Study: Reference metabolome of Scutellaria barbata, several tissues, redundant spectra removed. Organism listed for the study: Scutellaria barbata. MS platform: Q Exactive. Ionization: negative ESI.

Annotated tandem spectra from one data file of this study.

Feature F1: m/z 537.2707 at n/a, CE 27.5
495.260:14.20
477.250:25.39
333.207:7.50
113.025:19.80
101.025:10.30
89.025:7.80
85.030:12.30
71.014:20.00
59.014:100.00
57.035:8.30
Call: The ion is C28H41O10-. (p = 0.99).
Peaks: 495.260: C26H39O9- | 477.250: C26H37O8- | 333.207: C20H29O4- | 113.025: C5H5O3- | 101.025: C4H5O3- | 89.025: C3H5O3- | 85.030: C4H5O2- | 71.014: C3H3O2- | 59.014: C2H3O2- | 57.035: C3H5O-

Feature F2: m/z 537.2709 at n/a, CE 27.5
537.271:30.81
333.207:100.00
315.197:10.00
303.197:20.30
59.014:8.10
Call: C28H41O10-; most likely C28H42O10 as [M-H]-. No structure assigned. (p = 0.99).
Peaks: 537.271: C28H41O10- precursor | 333.207: C20H29O4- | 315.197: C20H27O3- | 303.197: C19H27O3- | 59.014: C2H3O2-
Candidates for C28H42O10 [M-H]-, with the chance of each: CC(=O)OCC1OC(Oc2c(C(C)CO)cc3c(c2O)C2(C)CCC(O)C(C)(C)C2CC3)C(O)C(O)C1O (in silico) (14%) | 6'-O-Acetylpaiculoside II, C=C1C2CC(O)C3C4(C)CCCC(C)(C(=O)OC5OC(COC(C)=O)C(O)C(O)C5O)C4CCC3(C2)C1O (3%) | none of these (83%)

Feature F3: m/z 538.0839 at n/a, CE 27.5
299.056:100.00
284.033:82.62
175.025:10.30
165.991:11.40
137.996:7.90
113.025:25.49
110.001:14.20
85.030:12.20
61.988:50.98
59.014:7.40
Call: Precursor ion composition C22H20NO15-; no structure assigned.
Peaks: 299.056: C16H11O6- | 284.033: C15H8O6-• | 175.025: C6H7O6- | 113.025: C5H5O3- | 85.030: C4H5O2- | 59.014: C2H3O2-

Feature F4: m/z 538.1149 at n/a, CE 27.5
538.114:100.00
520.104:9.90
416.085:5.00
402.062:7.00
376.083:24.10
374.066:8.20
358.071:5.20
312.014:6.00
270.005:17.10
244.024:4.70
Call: Best formula C20H19F2N7O9 as [M-H]-; not identified further.
Peaks: 538.114: C20H18F2N7O9- precursor | 520.104: C20H16F2N7O8-

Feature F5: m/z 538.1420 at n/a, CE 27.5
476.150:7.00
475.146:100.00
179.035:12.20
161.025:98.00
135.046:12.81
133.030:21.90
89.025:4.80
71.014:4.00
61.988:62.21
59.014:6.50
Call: Level 4: C20H28NO16-.
Peaks: 179.035: C9H7O4- | 161.025: C9H5O3- | 135.046: C8H7O2- | 133.030: C8H5O2- | 89.025: C3H5O3- | 71.014: C3H3O2- | 59.014: C2H3O2-

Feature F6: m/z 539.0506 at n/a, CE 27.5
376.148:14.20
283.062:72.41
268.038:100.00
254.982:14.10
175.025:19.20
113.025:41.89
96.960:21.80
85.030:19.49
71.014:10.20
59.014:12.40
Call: C22H19O14S-; most likely C22H20O14S as [M-H]-. No structure assigned. (p = 0.99).
Peaks: 283.062: C16H11O5- | 268.038: C15H8O5-• | 254.982: C6H7O9S- | 175.025: C6H7O6- | 113.025: C5H5O3- | 96.960: HO4S- | 85.030: C4H5O2- | 71.014: C3H3O2- | 59.014: C2H3O2-

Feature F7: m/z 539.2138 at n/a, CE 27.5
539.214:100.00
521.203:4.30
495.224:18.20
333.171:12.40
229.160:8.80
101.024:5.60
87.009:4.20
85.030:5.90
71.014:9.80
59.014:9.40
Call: C26H35O12-; most likely C26H36O12 as [M-H]-. No structure assigned. (p = 0.99).
Peaks: 539.214: C26H35O12- precursor | 521.203: C26H33O11- | 495.224: C25H35O10- | 333.171: C19H25O5- | 229.160: C16H21O- | 101.024: C4H5O3- | 87.009: C3H3O3- | 85.030: C4H5O2- | 71.014: C3H3O2- | 59.014: C2H3O2-

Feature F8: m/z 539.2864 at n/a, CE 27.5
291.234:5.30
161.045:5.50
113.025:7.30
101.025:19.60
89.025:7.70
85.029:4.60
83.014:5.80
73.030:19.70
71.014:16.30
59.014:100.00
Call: C28H43O10-; most likely C28H44O10 as [M-H]-. No structure assigned. (p = 0.95).
Peaks: 291.234: C19H31O2- | 161.045: C6H9O5- | 113.025: C5H5O3- | 101.025: C4H5O3- | 89.025: C3H5O3- | 85.029: C4H5O2- | 83.014: C4H3O2- | 73.030: C3H5O2- | 71.014: C3H3O2- | 59.014: C2H3O2-

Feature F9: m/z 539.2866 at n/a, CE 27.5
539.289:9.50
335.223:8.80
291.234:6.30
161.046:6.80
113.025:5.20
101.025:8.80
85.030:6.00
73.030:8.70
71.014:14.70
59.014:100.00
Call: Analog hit: a known compound | C=C1C(OC2OC(CO)C(O)C(O)C2O)CC2C(C)(C)C(O)CCC2(C)C1CCC(C)=CCOC(=O)CC(=O)O | [M-H]- | delta -30.0106 | -CH2O. (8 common, 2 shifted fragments) Likely C28H44O10, observed as [M-H]-. Treat the relationship as a lead only.
Peaks: 539.289: C28H43O10- precursor | 161.046: C6H9O5- | 113.025: C5H5O3- | 101.025: C4H5O3- | 85.030: C4H5O2- | 73.030: C3H5O2- | 71.014: C3H3O2- | 59.014: C2H3O2-

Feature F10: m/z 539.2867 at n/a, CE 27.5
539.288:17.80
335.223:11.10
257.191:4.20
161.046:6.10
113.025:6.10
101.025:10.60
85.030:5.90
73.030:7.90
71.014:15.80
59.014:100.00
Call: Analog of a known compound (C=C1C(OC2OC(CO)C(O)C(O)C2O)CC2C(C)(C)C(O)CCC2(C)C1CCC(C)=CCOC(=O)CC(=O)O); mass difference -30.0106, -CH2O. (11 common, 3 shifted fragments) Formula C28H44O10, [M-H]-. Treat the relationship as a lead only.
Peaks: 539.288: C28H43O10- precursor | 161.046: C6H9O5- | 113.025: C5H5O3- | 101.025: C4H5O3- | 85.030: C4H5O2- | 73.030: C3H5O2- | 71.014: C3H3O2- | 59.014: C2H3O2-

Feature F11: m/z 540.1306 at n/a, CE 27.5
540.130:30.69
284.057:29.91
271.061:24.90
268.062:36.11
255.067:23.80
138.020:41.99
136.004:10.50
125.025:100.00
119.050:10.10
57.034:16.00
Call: Formula only (level 4): C30H23NO9, [M-H]-.
Peaks: 540.130: C30H22NO9- precursor | 284.057: C15H10NO5- | 271.061: C15H11O5- | 268.062: C15H10NO4- | 255.067: C15H11O4- | 138.020: C6H4NO3- | 125.025: C6H5O3- | 119.050: C8H7O- | 57.034: C3H5O-

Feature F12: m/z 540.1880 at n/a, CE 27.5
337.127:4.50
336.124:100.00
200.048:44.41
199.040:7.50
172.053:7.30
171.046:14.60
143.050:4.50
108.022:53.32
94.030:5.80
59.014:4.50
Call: Ion C28H30NO10-; neutral C28H31NO10, RDBE 14; structure open.
Peaks: 336.124: C20H18NO4- | 200.048: C12H8O3-• | 199.040: C12H7O3- | 171.046: C11H7O2- | 143.050: C10H7O- | 108.022: C6H4O2-• | 94.030: C5H4NO- | 59.014: C2H3O2-

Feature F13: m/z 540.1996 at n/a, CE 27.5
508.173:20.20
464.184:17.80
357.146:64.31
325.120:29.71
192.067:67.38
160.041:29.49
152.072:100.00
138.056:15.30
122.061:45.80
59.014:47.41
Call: C27H30N3O9-; most likely C27H31N3O9 as [M-H]-. No structure assigned. (p = 0.92).
Peaks: 508.173: C26H26N3O8- | 464.184: C25H26N3O6- | 357.146: C19H21N2O5- | 325.120: C18H17N2O4- | 192.067: C10H10NO3- | 160.041: C9H6NO2- | 152.072: C8H10NO2- | 138.056: C7H8NO2- | 122.061: C7H8NO- | 59.014: C2H3O2-

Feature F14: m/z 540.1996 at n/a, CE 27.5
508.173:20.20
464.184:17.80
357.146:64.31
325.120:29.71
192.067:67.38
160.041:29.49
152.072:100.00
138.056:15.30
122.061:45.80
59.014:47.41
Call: C27H30N3O9-; most likely C27H31N3O9 as [M-H]-. No structure assigned. (p = 0.92).
Peaks: 508.173: C26H26N3O8- | 464.184: C25H26N3O6- | 357.146: C19H21N2O5- | 325.120: C18H17N2O4- | 192.067: C10H10NO3- | 160.041: C9H6NO2- | 152.072: C8H10NO2- | 138.056: C7H8NO2- | 122.061: C7H8NO- | 59.014: C2H3O2-

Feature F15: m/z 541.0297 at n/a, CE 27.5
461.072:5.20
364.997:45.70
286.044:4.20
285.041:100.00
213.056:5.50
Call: C21H17O15S-; most likely C21H18O15S as [M-H]-. No structure assigned. (p = 0.98).
Peaks: 461.072: C21H17O12- | 364.997: C15H9O9S- | 285.041: C15H9O6- | 213.056: C13H9O3-

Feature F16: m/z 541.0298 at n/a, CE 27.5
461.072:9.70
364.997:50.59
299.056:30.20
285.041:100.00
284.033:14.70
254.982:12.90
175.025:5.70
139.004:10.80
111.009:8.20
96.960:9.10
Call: C21H17O15S-; most likely C21H18O15S as [M-H]-. No structure assigned. (p = 0.97).
Peaks: 461.072: C21H17O12- | 364.997: C15H9O9S- | 299.056: C16H11O6- | 285.041: C15H9O6- | 284.033: C15H8O6-• | 254.982: C6H7O9S- | 175.025: C6H7O6- | 111.009: C5H3O3- | 96.960: HO4S-

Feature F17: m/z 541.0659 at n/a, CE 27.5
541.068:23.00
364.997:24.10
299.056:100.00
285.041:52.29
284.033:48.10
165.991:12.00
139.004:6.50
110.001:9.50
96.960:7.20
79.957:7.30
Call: C22H21O14S-; most likely C22H22O14S as [M-H]-. No structure assigned. (p = 0.94).
Peaks: 541.068: C22H21O14S- precursor | 364.997: C15H9O9S- | 299.056: C16H11O6- | 285.041: C15H9O6- | 284.033: C15H8O6-• | 96.960: HO4S-

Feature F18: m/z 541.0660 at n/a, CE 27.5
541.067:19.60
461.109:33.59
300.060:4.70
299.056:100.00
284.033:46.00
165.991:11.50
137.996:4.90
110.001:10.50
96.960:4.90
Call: C22H21O14S-; most likely C22H22O14S as [M-H]-. No structure assigned. (p = 0.99).
Peaks: 541.067: C22H21O14S- precursor | 461.109: C22H21O11- | 299.056: C16H11O6- | 284.033: C15H8O6-• | 96.960: HO4S-

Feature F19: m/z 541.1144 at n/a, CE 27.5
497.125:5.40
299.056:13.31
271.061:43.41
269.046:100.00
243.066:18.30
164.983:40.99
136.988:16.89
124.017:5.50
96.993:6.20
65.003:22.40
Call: The ion is C30H21O10-. (p = 1.00).
Peaks: 497.125: C29H21O8- | 299.056: C16H11O6- | 271.061: C15H11O5- | 269.046: C15H9O5- | 243.066: C14H11O4- | 96.993: C4HO3- | 65.003: C4HO-

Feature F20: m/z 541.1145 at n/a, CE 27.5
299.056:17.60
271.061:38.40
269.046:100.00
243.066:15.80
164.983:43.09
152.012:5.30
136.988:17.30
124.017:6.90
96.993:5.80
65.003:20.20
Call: The ion is C30H21O10-. (p = 1.00).
Peaks: 299.056: C16H11O6- | 271.061: C15H11O5- | 269.046: C15H9O5- | 243.066: C14H11O4- | 96.993: C4HO3- | 65.003: C4HO-

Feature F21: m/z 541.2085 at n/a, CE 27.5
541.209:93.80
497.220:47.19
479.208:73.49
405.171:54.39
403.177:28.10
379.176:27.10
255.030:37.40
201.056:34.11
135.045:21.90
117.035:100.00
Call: C29H33O10-; most likely C29H34O10 as [M-H]-. No structure assigned. (p = 0.99).
Peaks: 541.209: C29H33O10- precursor | 497.220: C28H33O8- | 479.208: C28H31O7- | 405.171: C25H25O5- | 403.177: C22H27O7- | 379.176: C20H27O7- | 201.056: C12H9O3- | 135.045: C8H7O2- | 117.035: C8H5O-

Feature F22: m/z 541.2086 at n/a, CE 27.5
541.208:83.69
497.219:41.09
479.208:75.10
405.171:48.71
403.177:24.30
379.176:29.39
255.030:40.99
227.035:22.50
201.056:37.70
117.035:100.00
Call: C29H33O10-; most likely C29H34O10 as [M-H]-. No structure assigned. (p = 0.99).
Peaks: 541.208: C29H33O10- precursor | 497.219: C28H33O8- | 479.208: C28H31O7- | 405.171: C25H25O5- | 403.177: C22H27O7- | 379.176: C20H27O7- | 227.035: C13H7O4- | 201.056: C12H9O3- | 117.035: C8H5O-

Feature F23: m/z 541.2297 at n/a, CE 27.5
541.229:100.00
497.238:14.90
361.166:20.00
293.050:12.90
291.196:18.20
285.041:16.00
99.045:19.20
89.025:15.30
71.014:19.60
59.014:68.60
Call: The ion is C26H37O12-. (p = 0.99).
Peaks: 541.229: C26H37O12- precursor | 361.166: C20H25O6- | 285.041: C15H9O6- | 99.045: C5H7O2- | 89.025: C3H5O3- | 71.014: C3H3O2- | 59.014: C2H3O2-

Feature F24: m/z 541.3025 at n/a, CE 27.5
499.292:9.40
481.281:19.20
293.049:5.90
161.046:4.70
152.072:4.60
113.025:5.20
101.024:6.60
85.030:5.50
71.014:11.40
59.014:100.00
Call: The ion is C28H45O10-. (p = 0.99).
Peaks: 499.292: C26H43O9- | 481.281: C26H41O8- | 161.046: C6H9O5- | 113.025: C5H5O3- | 101.024: C4H5O3- | 85.030: C4H5O2- | 71.014: C3H3O2- | 59.014: C2H3O2-

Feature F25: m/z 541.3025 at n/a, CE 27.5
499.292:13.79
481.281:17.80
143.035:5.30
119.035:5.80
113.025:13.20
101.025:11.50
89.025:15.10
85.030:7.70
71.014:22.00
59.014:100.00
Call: The ion is C28H45O10-. (p = 0.99).
Peaks: 499.292: C26H43O9- | 481.281: C26H41O8- | 143.035: C6H7O4- | 119.035: C4H7O4- | 113.025: C5H5O3- | 101.025: C4H5O3- | 89.025: C3H5O3- | 85.030: C4H5O2- | 71.014: C3H3O2- | 59.014: C2H3O2-

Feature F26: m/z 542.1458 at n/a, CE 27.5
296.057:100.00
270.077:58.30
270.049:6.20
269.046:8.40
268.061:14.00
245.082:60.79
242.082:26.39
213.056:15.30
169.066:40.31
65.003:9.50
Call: Level 4: C30H25NO9 | [M-H]-.
Peaks: 296.057: C16H10NO5- | 270.077: C15H12NO4- | 269.046: C15H9O5- | 268.061: C15H10NO4- | 245.082: C14H13O4- | 242.082: C14H12NO3- | 213.056: C13H9O3- | 169.066: C12H9O- | 65.003: C4HO-

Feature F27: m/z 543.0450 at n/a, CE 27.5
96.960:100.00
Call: Tentative composition C21H19O15S-. (p = 0.58).
Peaks: 96.960: HO4S-

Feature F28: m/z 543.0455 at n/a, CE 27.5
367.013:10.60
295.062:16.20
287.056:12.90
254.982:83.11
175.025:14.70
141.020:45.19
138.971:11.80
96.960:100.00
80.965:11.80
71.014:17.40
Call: C21H19O15S-; most likely C21H20O15S as [M-H]-. No structure assigned. (p = 0.97).
Peaks: 367.013: C15H11O9S- | 295.062: C17H11O5- | 287.056: C15H11O6- | 254.982: C6H7O9S- | 175.025: C6H7O6- | 141.020: C6H5O4- | 138.971: C2H3O5S- | 96.960: HO4S- | 80.965: HO3S- | 71.014: C3H3O2-

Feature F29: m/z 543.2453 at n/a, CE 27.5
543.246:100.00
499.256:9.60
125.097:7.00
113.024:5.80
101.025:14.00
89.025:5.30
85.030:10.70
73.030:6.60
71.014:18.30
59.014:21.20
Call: C26H39O12-; most likely C26H40O12 as [M-H]-. No structure assigned. (p = 0.97).
Peaks: 543.246: C26H39O12- precursor | 499.256: C25H39O10- | 125.097: C8H13O- | 113.024: C5H5O3- | 101.025: C4H5O3- | 89.025: C3H5O3- | 85.030: C4H5O2- | 73.030: C3H5O2- | 71.014: C3H3O2- | 59.014: C2H3O2-

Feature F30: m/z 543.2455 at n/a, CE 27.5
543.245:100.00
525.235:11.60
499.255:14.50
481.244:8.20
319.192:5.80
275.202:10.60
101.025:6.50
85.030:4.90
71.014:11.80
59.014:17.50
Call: The ion is C26H39O12-. (p = 1.00).
Peaks: 543.245: C26H39O12- precursor | 525.235: C26H37O11- | 499.255: C25H39O10- | 481.244: C25H37O9- | 319.192: C19H27O4- | 275.202: C18H27O2- | 101.025: C4H5O3- | 85.030: C4H5O2- | 71.014: C3H3O2- | 59.014: C2H3O2-

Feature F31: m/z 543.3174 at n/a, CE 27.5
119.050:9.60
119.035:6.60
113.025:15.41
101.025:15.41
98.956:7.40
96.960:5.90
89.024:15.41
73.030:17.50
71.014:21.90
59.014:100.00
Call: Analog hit: a known compound | C=C1C(OC2OC(CO)C(O)C(O)C2O)CC2C(C)(C)C(O)CCC2(C)C1CCC(C)=CCO | [M+HCOO]- | delta +14.0157 | +CH2. 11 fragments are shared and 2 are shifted. Likely C27H46O8, observed as [M+HCOO]-. Likely change: one more CH2 (methylated form or homolog). The formula is firmer than the structure.
Peaks: 119.035: C4H7O4- | 113.025: C5H5O3- | 101.025: C4H5O3- | 89.024: C3H5O3- | 73.030: C3H5O2- | 71.014: C3H3O2- | 59.014: C2H3O2-

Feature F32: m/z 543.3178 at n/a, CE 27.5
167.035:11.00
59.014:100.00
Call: The ion is C28H47O10-. Class: Prenol lipids. (p = 1.00).
Peaks: 167.035: C8H7O4- | 59.014: C2H3O2-

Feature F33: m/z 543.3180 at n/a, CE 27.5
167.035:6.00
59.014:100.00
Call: The ion is C28H47O10-. (p = 1.00).
Peaks: 167.035: C8H7O4- | 59.014: C2H3O2-

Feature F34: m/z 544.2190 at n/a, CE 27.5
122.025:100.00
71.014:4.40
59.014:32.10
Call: C28H34NO10-; most likely C28H35NO10 as [M-H]-. No structure assigned. Class: Prenol lipids. (p = 0.79).
Peaks: 122.025: C6H4NO2- | 71.014: C3H3O2- | 59.014: C2H3O2-

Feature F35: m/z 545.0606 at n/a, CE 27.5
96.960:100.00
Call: C21H21O15S- fits the precursor and fragments; [M-H]- of C21H22O15S. Structure not assigned.
Peaks: 96.960: HO4S-

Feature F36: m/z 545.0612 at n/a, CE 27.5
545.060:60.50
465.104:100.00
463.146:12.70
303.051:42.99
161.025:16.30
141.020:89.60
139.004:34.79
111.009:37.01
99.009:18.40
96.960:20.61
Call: Best formula C21H22O15S as [M-H]-; not identified further.
Peaks: 545.060: C21H21O15S- precursor | 465.104: C21H21O12- | 303.051: C15H11O7- | 161.025: C9H5O3- | 141.020: C6H5O4- | 111.009: C5H3O3- | 99.009: C4H3O3- | 96.960: HO4S-

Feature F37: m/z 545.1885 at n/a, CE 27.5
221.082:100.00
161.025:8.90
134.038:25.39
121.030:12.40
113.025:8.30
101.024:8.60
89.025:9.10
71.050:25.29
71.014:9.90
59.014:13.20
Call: C24H33O14-; most likely C24H34O14 as [M-H]-. No structure assigned. (p = 0.98).
Peaks: 221.082: C12H13O4- | 161.025: C9H5O3- | 134.038: C8H6O2-• | 121.030: C7H5O2- | 113.025: C5H5O3- | 101.024: C4H5O3- | 89.025: C3H5O3- | 71.050: C4H7O- | 71.014: C3H3O2- | 59.014: C2H3O2-

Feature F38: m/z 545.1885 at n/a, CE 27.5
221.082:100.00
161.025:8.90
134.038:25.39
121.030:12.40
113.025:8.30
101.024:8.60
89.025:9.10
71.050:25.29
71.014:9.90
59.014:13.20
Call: C24H33O14-; most likely C24H34O14 as [M-H]-. No structure assigned. (p = 0.98).
Peaks: 221.082: C12H13O4- | 161.025: C9H5O3- | 134.038: C8H6O2-• | 121.030: C7H5O2- | 113.025: C5H5O3- | 101.024: C4H5O3- | 89.025: C3H5O3- | 71.050: C4H7O- | 71.014: C3H3O2- | 59.014: C2H3O2-
